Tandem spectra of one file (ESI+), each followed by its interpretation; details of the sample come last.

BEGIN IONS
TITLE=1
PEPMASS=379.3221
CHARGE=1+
379.3221 56 C24H43O3+ (precursor)
361.3114 30 C24H41O2+ (loss of H2O)
343.3008 12 C24H39O+ (loss of 2 H2O)
256.2362 19
233.2273 15 C17H29+ (loss of C7H14O3)
191.1801 10 C14H23+ (loss of C10H20O3)
163.1487 13 C12H19+
151.1487 30 C11H19+
149.1331 26 C11H17+
137.1331 26 C10H17+
137.0967 15 C9H13O+
135.1174 26 C10H15+
123.1175 45 C9H15+
121.1019 23 C9H13+
111.1176 18 C8H15+
111.0448 18 C6H7O2+
109.1020 100 C8H13+
107.0864 17 C8H11+
97.1021 18 C7H13+
95.0864 51 C7H11+
83.0864 26 C6H11+
81.0708 24 C6H9+
END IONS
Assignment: Composition C24H43O3+; not identified further. Estimated probability 0.98. RT 469 s.

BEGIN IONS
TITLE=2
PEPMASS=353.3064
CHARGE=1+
353.3060 5 C22H41O3+ (precursor)
335.2957 100 C22H39O2+ (loss of H2O)
317.2849 11 C22H37O+ (loss of 2 H2O)
307.3005 4
289.2898 5
163.1489 3 C12H19+ (loss of C10H22O3)
151.1487 3 C11H19+
149.1331 7 C11H17+
137.1330 5 C10H17+
135.1174 12 C10H15+
123.1175 10 C9H15+
121.1019 8 C9H13+
111.1176 5 C8H15+
111.0812 3 C7H11O+
109.1020 16 C8H13+
107.0863 7 C8H11+
97.1020 9 C7H13+
95.0864 22 C7H11+
93.0708 5 C7H9+
83.0865 10 C6H11+
81.0708 16 C6H9+
79.0551 3
END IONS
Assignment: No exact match. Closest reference: FA 22:1 ([M+H]+ 339.3258), shifted by +13.9793 (+O -H2). 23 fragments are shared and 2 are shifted. Likely C22H40O3, observed as [M+H]+. Likely change: CH2 oxidized to a carbonyl. Treat the relationship as a lead only. RT 472 s.

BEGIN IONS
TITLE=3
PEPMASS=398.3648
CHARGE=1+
381.3376 37 C24H45O3+ (loss of NH3)
363.3270 100 C24H43O2+ (loss of H2O + NH3)
345.3164 22 C24H41O+ (loss of 2 H2O + NH3)
221.1909 10
191.1802 16 C14H23+
163.1487 17 C12H19+
151.1487 39 C11H19+
149.1331 15 C11H17+
139.1123 10 C9H15O+
137.1330 20 C10H17+
137.0967 16 C9H13O+
135.1174 12 C10H15+
123.1175 40 C9H15+
121.1019 16 C9H13+
111.1176 17 C8H15+
111.0812 12 C7H11O+
109.1020 88 C8H13+
107.0863 9 C8H11+
97.1020 20 C7H13+
95.0864 39 C7H11+
83.0864 20 C6H11+
81.0708 15 C6H9+
END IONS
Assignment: Likely formula C24H44O3 ([M+NH4]+, ion C24H48NO3+). Estimated probability 0.96. RT 473 s.

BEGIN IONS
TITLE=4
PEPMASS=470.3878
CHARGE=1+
435.3469 53
417.3348 71
399.3260 25 C27H43O2+ (loss of H9NO3)
389.3430 32 C26H45O2+ (loss of CH7NO3)
191.1801 16 C14H23+
183.1023 16 C10H15O3+
151.1487 25 C11H19+
149.1331 33 C11H17+
147.1174 16 C11H15+
137.1330 30 C10H17+
137.0967 20 C9H13O+
135.1174 29 C10H15+
123.1175 65 C9H15+
123.0811 39 C8H11O+
121.1018 38 C9H13+
111.1176 19 C8H15+
109.1020 100 C8H13+
107.0863 29 C8H11+
97.1020 27 C7H13+
95.0864 76 C7H11+
83.0864 32 C6H11+
81.0708 40 C6H9+
END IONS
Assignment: Likely formula C27H48O5 ([M+NH4]+, ion C27H52NO5+). Estimated probability 0.98. RT 466 s.

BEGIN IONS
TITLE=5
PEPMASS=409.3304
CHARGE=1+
391.3596 27
391.3210 46 C25H43O3+ (loss of H2O)
373.3106 87 C25H41O2+ (loss of 2 H2O)
163.1489 16 C12H19+
151.1488 29 C11H19+
151.0733 47
149.1331 38 C11H17+
139.0761 20 C8H11O2+
137.1331 24 C10H17+
135.1174 40 C10H15+
123.1176 59 C9H15+
123.0812 17 C8H11O+
121.1019 51 C9H13+
117.0554 33 C5H9O3+
111.1176 20 C8H15+
109.1020 100 C8H13+
107.0863 33 C8H11+
97.1021 28 C7H13+
95.0864 83 C7H11+
93.0707 19 C7H9+
83.0865 42 C6H11+
81.0709 52 C6H9+
END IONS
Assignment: Composition C25H45O4+; not identified further. Estimated probability 0.94. RT 474 s.

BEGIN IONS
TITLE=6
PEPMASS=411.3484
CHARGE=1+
375.3270 46 C25H43O2+ (loss of 2 H2O)
347.3320 42 C24H43O+ (loss of CH2O2 + H2O)
231.1388 25
163.1486 21 C12H19+
155.1072 35 C9H15O2+
151.1487 16 C11H19+
149.1331 12 C11H17+
137.1330 16 C10H17+
137.0967 36 C9H13O+
135.1174 16 C10H15+
125.1331 12 C9H17+
123.1175 100 C9H15+
121.1019 26 C9H13+
111.1176 24 C8H15+
111.0812 20 C7H11O+
109.1019 66 C8H13+
107.0863 13 C8H11+
97.1020 34 C7H13+
95.0864 48 C7H11+
85.1020 12 C6H13+
83.0864 30 C6H11+
81.0708 28 C6H9+
END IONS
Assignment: Likely formula C25H46O4 ([M+H]+, ion C25H47O4+). Estimated probability 0.75. RT 468 s.

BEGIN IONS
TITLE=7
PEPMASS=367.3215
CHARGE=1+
367.3217 11 C23H43O3+ (precursor)
349.3114 100 C23H41O2+ (loss of H2O)
331.3004 17 C23H39O+ (loss of 2 H2O)
191.1802 16 C14H23+ (loss of C9H20O3)
179.1437 9 C12H19O+ (loss of C11H24O2)
177.1645 12 C13H21+ (loss of C10H22O3)
163.1487 18 C12H19+
151.1488 26 C11H19+
149.1331 31 C11H17+
137.1331 26 C10H17+
137.0968 11 C9H13O+
135.1175 20 C10H15+
125.0968 10 C8H13O+
123.1175 47 C9H15+
121.1019 25 C9H13+
111.1176 18 C8H15+
109.1020 83 C8H13+
107.0863 19 C8H11+
97.1020 24 C7H13+
95.0864 57 C7H11+
83.0864 28 C6H11+
81.0708 30 C6H9+
END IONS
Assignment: Composition C23H43O3+; not identified further. Estimated probability 0.97. RT 469 s.

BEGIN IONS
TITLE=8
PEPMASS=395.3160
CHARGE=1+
377.3042 41
359.2955 100 C24H39O2+ (loss of 2 H2O)
349.3114 11
331.3008 18 C23H39O+ (loss of CH2O2 + H2O)
163.1488 10 C12H19+
151.1487 11 C11H19+
149.1331 21 C11H17+
147.1175 10 C11H15+
137.1331 12 C10H17+
135.1174 28 C10H15+
133.1018 10 C10H13+
123.1175 27 C9H15+
123.0812 18 C8H11O+
121.1019 26 C9H13+
111.1176 13 C8H15+
109.1020 50 C8H13+
107.0863 20 C8H11+
97.1020 19 C7H13+
95.0864 45 C7H11+
93.0707 12 C7H9+
83.0864 21 C6H11+
81.0708 28 C6H9+
END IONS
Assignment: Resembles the [M+H]+ spectrum of Neodihydroprotolichesterinic acid (CC1C(=O)OC(CCCCCCCCCC(C)(C)C)C1C(=O)O, m/z 327.2530); the precursor differs by +C5H8. 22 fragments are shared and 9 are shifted. Likely C24H42O4, observed as [M+H]+. The formula is firmer than the structure. RT 466 s.

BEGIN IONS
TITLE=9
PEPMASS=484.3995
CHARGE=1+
449.3661 26 C28H49O4+ (loss of H2O + NH3)
431.3511 77
413.3413 33
403.3582 28 C27H47O2+ (loss of CH7NO3)
163.1488 18 C12H19+
151.1489 32 C11H19+
149.1332 25 C11H17+
147.1176 14 C11H15+
137.1331 26 C10H17+
137.0967 22 C9H13O+
135.1174 26 C10H15+
133.1019 16 C10H13+
123.1175 54 C9H15+
123.0812 25 C8H11O+
121.1019 33 C9H13+
111.1176 21 C8H15+
109.1020 100 C8H13+
107.0863 23 C8H11+
97.1021 29 C7H13+
95.0864 68 C7H11+
83.0865 30 C6H11+
81.0708 39 C6H9+
END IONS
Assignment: Likely formula C28H50O5 ([M+NH4]+, ion C28H54NO5+). Estimated probability 0.97. RT 470 s.

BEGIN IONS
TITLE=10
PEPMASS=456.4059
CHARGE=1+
421.3767 7
403.3583 12 C27H47O2+ (loss of 2 H2O + NH3)
375.3252 8
361.3112 7 C24H41O2+ (loss of C3H13NO2)
191.1802 5 C14H23+
163.1487 5 C12H19+
151.1487 13 C11H19+
149.1331 9 C11H17+
137.1331 8 C10H17+
137.0966 5 C9H13O+
135.1174 7 C10H15+
123.1175 20 C9H15+
123.0811 13 C8H11O+
121.1018 9 C9H13+
111.1176 6 C8H15+
109.1019 34 C8H13+
107.0863 7 C8H11+
97.1020 7 C7H13+
95.0864 20 C7H11+
87.0449 100 C4H7O2+
83.0864 8 C6H11+
81.0708 10 C6H9+
END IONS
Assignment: Best ion formula, uncertain: C27H54NO4+. Estimated probability 0.78. RT 468 s.

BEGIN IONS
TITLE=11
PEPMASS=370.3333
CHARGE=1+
353.3062 29 C22H41O3+ (loss of NH3)
335.2956 100 C22H39O2+ (loss of H2O + NH3)
317.2848 14 C22H37O+ (loss of 2 H2O + NH3)
307.2994 3
289.2898 5 C21H37+ (loss of CH7NO3)
177.1645 3
163.1488 8 C12H19+
151.1487 4
149.1331 8 C11H17+
137.1331 8 C10H17+
135.1174 9 C10H15+
123.1175 19 C9H15+
121.1019 9 C9H13+
111.1176 5 C8H15+
111.0813 3
109.1020 21 C8H13+
107.0863 7 C8H11+
97.1020 9 C7H13+
95.0864 22 C7H11+
93.0707 4
83.0864 7 C6H11+
81.0708 14 C6H9+
END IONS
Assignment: Likely formula C22H40O3 ([M+NH4]+, ion C22H44NO3+). Estimated probability 0.92. RT 469 s.

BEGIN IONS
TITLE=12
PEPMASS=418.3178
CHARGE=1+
327.2176 16
299.2223 2
271.1548 16
243.1600 1
225.1493 3
215.0922 3
197.1531 2
197.0816 100 C10H13O4+
187.0972 3
169.0865 42 C9H13O3+
151.0759 21 C9H11O2+
141.0915 6 C8H13O2+
125.0967 4
123.0810 14 C8H11O+
95.0863 3
81.0707 3
END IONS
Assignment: Likely formula C22H40O6 ([M+NH4]+, ion C22H44NO6+). Estimated probability 0.92. RT 474 s.

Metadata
Listed for the study as a whole: Epicoccum, Bacillus
MS platform: Q Exactive
Preparation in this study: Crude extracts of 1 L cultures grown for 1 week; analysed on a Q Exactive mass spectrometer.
Time: 1 week
Material: crude extract of culture
Project: Florida Citrus Strains crude extracts - 02212020
